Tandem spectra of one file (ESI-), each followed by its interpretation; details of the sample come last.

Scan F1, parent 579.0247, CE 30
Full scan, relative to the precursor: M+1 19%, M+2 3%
strong (>30%): 78.9572 111.0181 158.9235 254.9898 [C6H8O9P-] 323.0271 [C9H12N2O9P-] 402.9931 [C9H13N2O12P2-] 579.0244 [C15H21N2O18P2- precursor]
medium (5-30%): 96.9677 272.9558 384.9828
Interpretation: Uridine 5'-diphosphoglucuronic acid, C15H22N2O18P2, [M-H]-, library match (level 2). SMILES O1C(COP(=O)(O)OP(=O)(O)OC2OC(C(=O)O)C(O)C(O)C2O)C(O)C(O)C1n1ccc(O)nc1=O A positional isomer or stereoisomer could give the same spectrum. Belongs to Pyrimidine nucleotides. It comes off at 497 s.

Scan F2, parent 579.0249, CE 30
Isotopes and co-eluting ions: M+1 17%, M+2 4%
strong (>30%): 78.9572 111.0181 158.9235 254.9900 [C6H8O9P-] 323.0273 402.9931 [C9H13N2O12P2-] 579.0239 [C15H21N2O18P2- precursor]
medium (5-30%): 96.9677 272.9560 384.9830
Interpretation: Level 2: Uridine 5'-diphosphoglucuronic acid | C15H22N2O18P2 | [M-H]- | O=C(O)C1OC(OP(=O)(O)OP(=O)(O)OCC2OC(n3ccc(O)nc3=O)C(O)C2O)C(O)C(O)C1O No standard was run, so an isomer is possible. Belongs to Pyrimidine nucleotides. It comes off at 502 s.

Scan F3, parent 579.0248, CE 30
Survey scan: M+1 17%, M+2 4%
strong (>30%): 78.9572 111.0181 158.9236 254.9899 [C6H8O9P-] 323.0273 402.9931 [C9H13N2O12P2-] 579.0242 [C15H21N2O18P2- precursor]
medium (5-30%): 96.9677 272.9561 384.9828
Interpretation: [M-H]-, C15H22N2O18P2, O=C(O)C1OC(OP(=O)(O)OP(=O)(O)OCC2OC(n3ccc(O)nc3=O)C(O)C2O)C(O)C(O)C1O, Uridine 5'-diphosphoglucuronic acid [level 2] No standard was run, so an isomer is possible. Belongs to Pyrimidine nucleotides. It comes off at 490 s.

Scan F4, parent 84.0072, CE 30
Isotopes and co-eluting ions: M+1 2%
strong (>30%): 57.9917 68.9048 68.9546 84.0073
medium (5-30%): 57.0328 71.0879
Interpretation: Unknown. It comes off at 533 s.

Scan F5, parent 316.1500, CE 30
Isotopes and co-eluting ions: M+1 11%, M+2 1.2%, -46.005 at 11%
strong (>30%): 88.0385 281.1129 [C13H17N2O5-] 298.1396 [C13H20N3O5-]
medium (5-30%): 166.0855 [C9H12NO2-] 183.1122 [C9H15N2O2-] 193.1333 [C11H17N2O-] 201.1228 [C9H17N2O3-] 237.1233 [C12H17N2O3-] 282.1163 316.1495 [C13H22N3O6- precursor]
Interpretation: The ion is C13H22N3O6-. Likely class: Polypeptides. (p = 1.00). It comes off at 491 s.

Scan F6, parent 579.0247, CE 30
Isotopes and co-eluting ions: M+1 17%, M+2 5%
strong (>30%): 78.9572 111.0181 158.9235 323.0272 402.9930 [C9H13N2O12P2-] 579.0244 [C15H21N2O18P2- precursor]
medium (5-30%): 96.9677 254.9898 [C6H8O9P-] 272.9560 384.9827
Interpretation: [M-H]-, C15H22N2O18P2, O=C(O)C1OC(OP(=O)(O)OP(=O)(O)OCC2OC(n3ccc(O)nc3=O)C(O)C2O)C(O)C(O)C1O, Uridine 5'-diphosphoglucuronic acid [level 2] A positional isomer or stereoisomer could give the same spectrum. Compound class: Nucleosides, nucleotides, and analogues > Pyrimidine nucleotides. It comes off at 509 s.

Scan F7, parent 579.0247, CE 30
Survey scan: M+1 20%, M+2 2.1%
strong (>30%): 78.9572 111.0180 158.9236 254.9900 [C6H8O9P-] 323.0273 402.9931 [C9H13N2O12P2-] 579.0248 [C15H21N2O18P2- precursor]
medium (5-30%): 96.9677 272.9564 384.9829
Interpretation: [M-H]- of Uridine 5'-diphosphoglucuronic acid (C15H22N2O18P2); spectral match. O=C(O)C1OC(OP(=O)(O)OP(=O)(O)OCC2OC(n3ccc(O)nc3=O)C(O)C2O)C(O)C(O)C1O No standard was run, so an isomer is possible. Compound class: Pyrimidine nucleotides. It comes off at 522 s.

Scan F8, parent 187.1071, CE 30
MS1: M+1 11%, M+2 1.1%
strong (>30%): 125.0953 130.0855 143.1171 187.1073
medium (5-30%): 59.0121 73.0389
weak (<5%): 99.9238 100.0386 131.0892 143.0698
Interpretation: No annotation. It comes off at 493 s.

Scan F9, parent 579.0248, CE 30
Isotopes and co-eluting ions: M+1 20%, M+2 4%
strong (>30%): 78.9572 111.0181 158.9236 254.9899 [C6H8O9P-] 323.0271 402.9930 [C9H13N2O12P2-] 579.0243 [C15H21N2O18P2- precursor]
medium (5-30%): 96.9678 272.9562 384.9831
Interpretation: Level 2: Uridine 5'-diphosphoglucuronic acid | C15H22N2O18P2 | [M-H]- | O=C(O)C1OC(OP(=O)(O)OP(=O)(O)OCC2OC(n3ccc(O)nc3=O)C(O)C2O)C(O)C(O)C1O No standard was run, so an isomer is possible. (Nucleosides, nucleotides, and analogues / Pyrimidine nucleotides). It comes off at 534 s.

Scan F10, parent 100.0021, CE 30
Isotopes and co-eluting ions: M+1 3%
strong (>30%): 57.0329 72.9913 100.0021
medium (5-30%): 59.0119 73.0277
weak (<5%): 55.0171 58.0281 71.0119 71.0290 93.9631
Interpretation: No confident match or formula. It comes off at 510 s.

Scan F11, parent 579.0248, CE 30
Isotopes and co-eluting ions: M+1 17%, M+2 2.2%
strong (>30%): 78.9572 111.0181 158.9235 254.9897 [C6H8O9P-] 323.0271 402.9929 [C9H13N2O12P2-] 579.0247 [C15H21N2O18P2- precursor]
medium (5-30%): 96.9677 272.9560 384.9821
Interpretation: [M-H]- of Uridine 5'-diphosphoglucuronic acid (C15H22N2O18P2); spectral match. O=C(O)C1OC(OP(=O)(O)OP(=O)(O)OCC2OC(n3ccc(O)nc3=O)C(O)C2O)C(O)C(O)C1O A positional isomer or stereoisomer could give the same spectrum. Class: Pyrimidine nucleotides. It comes off at 528 s.

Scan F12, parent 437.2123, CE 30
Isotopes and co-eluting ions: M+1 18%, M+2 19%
strong (>30%): 88.0385 218.1019 [C9H16NO5-]
medium (5-30%): 61.9864 78.9571 96.9676 114.0539 128.0336 [C5H6NO3-] 146.0803
weak (<5%): 152.9934 323.1695 [C14H27O8-]
Interpretation: The ion is C18H33N2O10-. Likely class: Organooxygen compounds. This ion alone may not settle the call. (p = 0.98). It comes off at 499 s.

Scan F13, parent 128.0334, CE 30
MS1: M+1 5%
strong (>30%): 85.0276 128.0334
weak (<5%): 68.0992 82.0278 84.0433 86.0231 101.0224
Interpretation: No confident match or formula. It comes off at 491 s.

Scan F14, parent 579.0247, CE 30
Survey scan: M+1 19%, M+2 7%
strong (>30%): 78.9572 111.0181 158.9235 254.9899 [C6H8O9P-] 323.0270 [C9H12N2O9P-] 402.9930 [C9H13N2O12P2-] 579.0247 [C15H21N2O18P2- precursor]
medium (5-30%): 96.9677 272.9560 384.9828
Interpretation: C15H22N2O18P2, seen as [M-H]-. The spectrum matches Uridine 5'-diphosphoglucuronic acid, O=C(O)C1OC(OP(=O)(O)OP(=O)(O)OCC2OC(n3ccc(O)nc3=O)C(O)C2O)C(O)C(O)C1O (MSI level 2). A positional isomer or stereoisomer could give the same spectrum. Compound class: Pyrimidine nucleotides. It comes off at 540 s.

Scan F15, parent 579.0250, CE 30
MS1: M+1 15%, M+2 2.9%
strong (>30%): 78.9572 111.0181 158.9236 254.9899 [C6H8O9P-] 323.0272 402.9930 [C9H13N2O12P2-] 579.0240 [C15H21N2O18P2- precursor]
medium (5-30%): 96.9678 272.9561 384.9835
Interpretation: [M-H]-, C15H22N2O18P2, O=C(O)C1OC(OP(=O)(O)OP(=O)(O)OCC2OC(n3ccc(O)nc3=O)C(O)C2O)C(O)C(O)C1O, Uridine 5'-diphosphoglucuronic acid [level 2] Stereochemistry is not determined. Class: Pyrimidine nucleotides. It comes off at 546 s.

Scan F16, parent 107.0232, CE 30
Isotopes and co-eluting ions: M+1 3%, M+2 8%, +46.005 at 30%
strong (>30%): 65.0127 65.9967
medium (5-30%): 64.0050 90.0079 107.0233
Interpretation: No annotation. It comes off at 514 s.

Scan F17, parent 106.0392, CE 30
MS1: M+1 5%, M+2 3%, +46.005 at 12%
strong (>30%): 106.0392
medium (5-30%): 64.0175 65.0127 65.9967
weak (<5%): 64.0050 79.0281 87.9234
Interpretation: Unassigned. It comes off at 509 s.

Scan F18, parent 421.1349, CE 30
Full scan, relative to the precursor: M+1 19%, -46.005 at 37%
strong (>30%): 255.0876 [C13H11N4O2-]
medium (5-30%): 164.0700 [C9H10NO2-] 256.0897 375.1295 [C17H19N4O6-] 391.1624
weak (<5%): 128.0337 143.0441 212.0817 226.0812 255.1147
Interpretation: The ion is C18H21N4O8-. Likely class: Pteridines and derivatives. This ion alone may not settle the call. (p = 0.93). It comes off at 512 s.

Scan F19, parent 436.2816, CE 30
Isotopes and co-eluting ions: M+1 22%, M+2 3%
strong (>30%): 78.9572 196.0365 [C5H11NO5P-] 436.2814 [C21H43NO6P- precursor]
medium (5-30%): 61.9866 140.0100 [C2H7NO4P-] 152.9943 [C3H6O5P-] 239.2370 [C16H31O-] 374.1738 375.2296
weak (<5%): 88.0387
Interpretation: The ion is C21H43NO6P-. Likely class: Glycerophospholipids. (p = 1.00). It comes off at 549 s.

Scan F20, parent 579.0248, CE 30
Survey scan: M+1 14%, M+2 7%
strong (>30%): 78.9572 111.0181 158.9236 254.9899 [C6H8O9P-] 323.0270 [C9H12N2O9P-] 402.9932 [C9H13N2O12P2-] 579.0240 [C15H21N2O18P2- precursor]
medium (5-30%): 96.9677 272.9561 384.9829
Interpretation: Level 2: Uridine 5'-diphosphoglucuronic acid | C15H22N2O18P2 | [M-H]- | O=C(O)C1OC(OP(=O)(O)OP(=O)(O)OCC2OC(n3ccc(O)nc3=O)C(O)C2O)C(O)C(O)C1O Regioisomers cannot be ruled out by MS2. Class: Pyrimidine nucleotides. It comes off at 516 s.

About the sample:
Organism: Homo sapiens
Strain: RKO
Treatment: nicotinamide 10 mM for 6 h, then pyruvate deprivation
Time: 72 h pyruvate deprivation
Material: colorectal cancer cells
Method: negative mode, HSS T3 reversed phase
Genotype: wild type (negative control shRNA)
Project: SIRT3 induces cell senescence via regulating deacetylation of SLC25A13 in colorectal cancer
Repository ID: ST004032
